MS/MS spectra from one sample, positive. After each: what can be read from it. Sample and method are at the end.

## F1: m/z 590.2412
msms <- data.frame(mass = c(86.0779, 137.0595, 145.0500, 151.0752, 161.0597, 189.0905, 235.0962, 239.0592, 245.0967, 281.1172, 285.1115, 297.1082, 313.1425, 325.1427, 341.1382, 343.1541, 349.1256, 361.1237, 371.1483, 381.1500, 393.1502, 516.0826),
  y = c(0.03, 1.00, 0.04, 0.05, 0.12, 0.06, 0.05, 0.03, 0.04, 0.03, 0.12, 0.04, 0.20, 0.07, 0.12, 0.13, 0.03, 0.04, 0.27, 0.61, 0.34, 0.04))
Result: No annotation. Observed at 6.0 min.

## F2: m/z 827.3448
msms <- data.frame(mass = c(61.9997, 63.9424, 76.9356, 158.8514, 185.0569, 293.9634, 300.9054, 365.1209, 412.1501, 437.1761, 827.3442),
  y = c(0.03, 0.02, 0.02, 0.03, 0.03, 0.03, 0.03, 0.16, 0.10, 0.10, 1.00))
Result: Not annotated. Observed at 6.0 min.

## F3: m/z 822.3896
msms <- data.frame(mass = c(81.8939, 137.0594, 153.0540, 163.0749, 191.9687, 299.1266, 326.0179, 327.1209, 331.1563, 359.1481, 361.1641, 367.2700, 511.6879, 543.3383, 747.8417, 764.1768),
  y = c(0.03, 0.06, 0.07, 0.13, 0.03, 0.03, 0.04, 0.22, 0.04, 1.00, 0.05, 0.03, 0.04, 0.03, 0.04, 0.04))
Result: Unknown. Observed at 6.0 min.

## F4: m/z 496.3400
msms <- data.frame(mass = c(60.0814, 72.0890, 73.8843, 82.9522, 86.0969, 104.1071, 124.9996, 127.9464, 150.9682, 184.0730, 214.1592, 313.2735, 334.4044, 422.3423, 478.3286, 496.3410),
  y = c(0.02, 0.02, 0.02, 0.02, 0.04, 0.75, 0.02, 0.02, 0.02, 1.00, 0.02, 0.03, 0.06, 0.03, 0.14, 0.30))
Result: [M+H]+ of LPC 16:0, C24H50NO7P (rule-based lipid annotation). Observed at 6.0 min.
Peak assignments: 86.0969 = C5H12N+; 104.1071 = C5H14NO+; 184.0730 = C5H15NO4P+; 478.3286 = C24H49NO6P+ loss of H2O; 496.3410 = precursor

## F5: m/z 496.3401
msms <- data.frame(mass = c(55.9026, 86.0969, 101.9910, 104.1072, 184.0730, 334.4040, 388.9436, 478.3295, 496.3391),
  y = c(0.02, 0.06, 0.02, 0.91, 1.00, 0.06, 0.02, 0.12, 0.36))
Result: Lipid: LPC 16:0 (C24H50NO7P, [M+H]+). Observed at 6.0 min.
Peak assignments: 86.0969 = C5H12N+; 104.1072 = C5H14NO+; 184.0730 = C5H15NO4P+; 478.3295 = C24H49NO6P+ loss of H2O; 496.3391 = precursor

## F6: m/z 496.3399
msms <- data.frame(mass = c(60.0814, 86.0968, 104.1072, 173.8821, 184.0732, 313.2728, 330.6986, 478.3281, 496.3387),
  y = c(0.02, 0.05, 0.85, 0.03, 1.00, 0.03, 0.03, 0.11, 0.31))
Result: lysophosphatidylcholine; LPC 16:0; C24H50NO7P; [M+H]+. Observed at 6.0 min.
Peak assignments: 86.0968 = C5H12N+; 104.1072 = C5H14NO+; 184.0732 = C5H15NO4P+; 478.3281 = C24H49NO6P+ loss of H2O; 496.3387 = precursor

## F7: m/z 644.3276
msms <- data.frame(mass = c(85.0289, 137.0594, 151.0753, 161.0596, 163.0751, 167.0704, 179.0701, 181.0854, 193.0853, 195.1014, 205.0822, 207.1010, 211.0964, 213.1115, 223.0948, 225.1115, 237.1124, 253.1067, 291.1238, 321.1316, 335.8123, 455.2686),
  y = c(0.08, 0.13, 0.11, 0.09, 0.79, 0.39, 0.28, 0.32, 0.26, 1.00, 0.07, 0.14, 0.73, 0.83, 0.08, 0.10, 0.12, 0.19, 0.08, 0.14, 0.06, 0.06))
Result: C31H50NO13+; most likely C31H46O13 as [M+NH4]+. No structure assigned. (p = 0.96). Observed at 5.9 min.
Peak assignments: 85.0289 = C4H5O2+; 137.0594 = C8H9O2+; 151.0753 = C9H11O2+; 161.0596 = C10H9O2+; 163.0751 = C10H11O2+; 167.0704 = C9H11O3+; 179.0701 = C10H11O3+; 181.0854 = C10H13O3+; 193.0853 = C11H13O3+; 195.1014 = C11H15O3+; 207.1010 = C12H15O3+; 211.0964 = C11H15O4+; 213.1115 = C11H17O4+; 225.1115 = C12H17O4+; 237.1124 = C13H17O4+; 253.1067 = C13H17O5+; 291.1238 = C16H19O5+

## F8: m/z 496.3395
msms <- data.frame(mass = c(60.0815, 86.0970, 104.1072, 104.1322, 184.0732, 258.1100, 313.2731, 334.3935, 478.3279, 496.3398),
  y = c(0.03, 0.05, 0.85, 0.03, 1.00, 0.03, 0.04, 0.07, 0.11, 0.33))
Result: [M+H]+ of LPC 16:0, C24H50NO7P (rule-based lipid annotation). Observed at 6.0 min.
Peak assignments: 86.0970 = C5H12N+; 104.1072 = C5H14NO+; 184.0732 = C5H15NO4P+; 313.2731 = C19H37O3+; 478.3279 = C24H49NO6P+ loss of H2O; 496.3398 = precursor

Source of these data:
Sample origin: Tilia americana
MS platform: Orbitrap Fusion
Material: flower
Setting: botanical garden, adult live plants
Study: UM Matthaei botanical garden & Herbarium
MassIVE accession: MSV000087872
